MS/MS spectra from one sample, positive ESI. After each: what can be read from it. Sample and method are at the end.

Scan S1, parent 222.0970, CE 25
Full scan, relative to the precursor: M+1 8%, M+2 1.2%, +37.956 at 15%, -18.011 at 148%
60.0446 2 C2H6NO+
84.0445 19 C4H6NO+
96.0445 9 C5H6NO+
97.0285 4 C5H5O2+
98.0601 9 C5H8NO+
109.0285 4 C6H5O2+
126.0550 50 C6H8NO2+
127.0390 3 C6H7O3+
138.0549 100 C7H8NO2+
139.0583 3
144.0654 33 C6H10NO3+
168.0656 19 C8H10NO3+
186.0761 19 C8H12NO4+
204.0866 19 C8H14NO5+
Result: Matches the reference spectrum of N-acetylglucosamine. Formula C8H15NO6, ion [M+H]+, structure CC(=O)NC1C(O)OC(CO)C(O)C1O. Could also be N-Acetyl-D-Mannosamine (CC(=O)NC(C=O)C(O)C(O)C(O)CO). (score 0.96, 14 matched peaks). Elutes at 119 s.

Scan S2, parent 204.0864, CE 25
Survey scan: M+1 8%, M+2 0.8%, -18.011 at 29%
60.0446 3
60.0809 2
81.0336 3
84.0445 14 C4H6NO+
85.0285 23 C4H5O2+
96.0445 12 C5H6NO+
97.0285 4 C5H5O2+
98.0601 10 C5H8NO+
100.0757 4
109.0285 4 C6H5O2+
116.0706 3
126.0550 35 C6H8NO2+
127.0391 3
138.0548 100 C7H8NO2+
139.0583 2
144.0654 32 C6H10NO3+
145.0495 3
168.0656 12 C8H10NO3+
186.0760 8 C8H12NO4+
204.0867 5 C8H14NO5+ precursor
Result: Ion formula C8H14NO5+; adduct and structure open. Elutes at 119 s.

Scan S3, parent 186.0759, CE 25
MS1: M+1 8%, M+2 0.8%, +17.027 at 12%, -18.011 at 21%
60.0446 2
69.0337 2
80.0496 2
81.0337 4
84.0446 6 C4H6NO+
96.0445 17 C5H6NO+
97.0285 7 C5H5O2+
98.0601 14 C5H8NO+
109.0285 7 C6H5O2+
126.0550 29 C6H8NO2+
127.0390 5 C6H7O3+
138.0550 100 C7H8NO2+
144.0655 46 C6H10NO3+
168.0656 14 C8H10NO3+
186.0761 24 C8H12NO4+ precursor
Result: Ion formula C8H12NO4+; adduct and structure open. Possibly formed in the source. Elutes at 119 s.

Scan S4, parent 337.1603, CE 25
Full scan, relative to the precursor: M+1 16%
70.0651 12 C4H8N+
116.0704 100 C5H10NO2+
117.0739 4
126.0548 11 C6H8NO2+
133.0607 6 C4H9N2O3+
138.0549 3
186.0759 2
204.0866 9 C8H14NO5+
253.1183 6 C12H17N2O4+
301.1400 2
319.1501 3
Result: Ion formula probably C13H25N2O8+. Elutes at 120 s.
Structure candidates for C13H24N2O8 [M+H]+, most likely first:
CC(=O)NC1C(O)OC(CO)C(O)C1OC(C)CNCC(=O)O, p=0.43
none of these, p=0.57

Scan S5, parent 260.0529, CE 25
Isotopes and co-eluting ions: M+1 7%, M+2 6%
60.0445 9 C2H6NO+
70.0652 11 C4H8N+
71.0856 10 C5H11+
72.0443 18 C3H6NO+
84.0444 17 C4H6NO+
84.0808 100 C5H10N+
85.0286 9 C4H5O2+
86.0964 19 C5H12N+
101.0597 29 C5H9O2+
101.1072 8
111.0440 26 C6H7O2+
116.0705 12 C5H10NO2+
126.0551 7 C6H8NO2+
129.0545 32 C6H9O3+
129.1022 54
130.0862 30 C6H12NO2+
134.0447 7 C4H8NO4+
144.0655 10 C6H10NO3+
147.0651 17 C6H11O4+
147.1127 54
162.0761 20 C6H12NO4+
178.0764 22
197.1287 9
202.0777 11
215.1391 12
242.0329 69
243.1704 12
260.0531 32 C8H15KNO6+ precursor
Result: Ion formula C8H15KNO6+; adduct and structure open. Another ion of the same compound would help confirm this. Elutes at 122 s.

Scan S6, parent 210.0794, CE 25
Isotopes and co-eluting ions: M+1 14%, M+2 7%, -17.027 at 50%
56.0495 20 C3H6N+
58.9255 7
70.0653 8 C4H8N+
84.0808 27 C5H10N+
86.0965 8 C5H12N+
88.0216 60 C3H6NS+
99.9852 6 C3H2NOS+
106.0635 6
129.1019 8
134.0270 100 C4H8NO2S+
136.8284 6
150.9355 6
164.0732 6 C6H14NO2S+
193.0529 11 C7H13O4S+
193.0968 8
202.0777 17
210.0793 38 C7H16NO4S+ precursor
Result: Ion formula C7H16NO4S+; adduct and structure open. Elutes at 121 s.
Structure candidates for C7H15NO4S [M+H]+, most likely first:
2-amino-4-(2,3-dihydroxypropylsulfanyl)butanoic acid, NC(CCSCC(O)CO)C(=O)O, p=0.29
none of these, p=0.71

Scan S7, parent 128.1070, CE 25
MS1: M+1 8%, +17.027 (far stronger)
53.0387 5 C4H5+
55.0179 5 C3H3O+
55.0543 17 C4H7+
56.0496 4 C3H6N+
60.0445 4 C2H6NO+
67.0545 3 C5H7+
69.0699 14 C5H9+
70.0651 6 C4H8N+
71.0493 6 C4H7O+
72.0444 7 C3H6NO+
72.0808 3 C4H10N+
81.0335 9
81.0699 6 C6H9+
82.0651 44 C5H8N+
83.0605 5
83.0858 4 C6H11+
84.0807 3 C5H10N+
86.0600 31 C4H8NO+
86.0964 30 C5H12N+
86.9927 7
97.0284 4
100.0243 12
100.0757 15 C5H10NO+
105.0033 18
109.0284 12
110.0599 3
111.0915 4
128.1069 100 C7H14NO+ precursor
Result: Ion formula C7H14NO+; adduct and structure open. Elutes at 121 s.

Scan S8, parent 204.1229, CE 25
60.0445 2
60.0809 2
81.0336 2
84.0444 13 C4H6NO+
85.0284 22 C4H5O2+
96.0444 11 C5H6NO+
97.0284 4 C5H5O2+
98.0600 10 C5H8NO+
100.0757 3
109.0284 4 C6H5O2+
116.0706 2
126.0549 34 C6H8NO2+
127.0389 3
138.0548 100 C7H8NO2+
139.0582 3
144.0653 32 C6H10NO3+
145.0494 3
168.0654 12
186.0760 9
204.1229 13 C9H18NO4+ precursor
Result: Ion formula C9H18NO4+; adduct and structure open. Elutes at 120 s.
Structure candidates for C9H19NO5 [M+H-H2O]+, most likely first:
3,4,5,6-tetrahydroxy-2-(propan-2-ylamino)hexanal, CC(C)NC(C=O)C(O)C(O)C(O)CO, p=0.06
6-(hydroxymethyl)-3-(propan-2-ylamino)oxane-2,4,5-triol, CC(C)NC1C(O)OC(CO)C(O)C1O, p=0.06
none of these, p=0.88

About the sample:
Sample origin: Homo sapiens
Acquired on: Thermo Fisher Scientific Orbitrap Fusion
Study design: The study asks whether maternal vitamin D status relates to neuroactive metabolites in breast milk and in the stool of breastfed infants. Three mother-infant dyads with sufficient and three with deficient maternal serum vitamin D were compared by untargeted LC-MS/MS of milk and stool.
Sample: material: infant stool; extract: methanol; clinical group: maternal vitamin D deficient (25-D <20 ng/mL); sample source: Infant Stool MS Ionization; vitamin d status: Low
Study: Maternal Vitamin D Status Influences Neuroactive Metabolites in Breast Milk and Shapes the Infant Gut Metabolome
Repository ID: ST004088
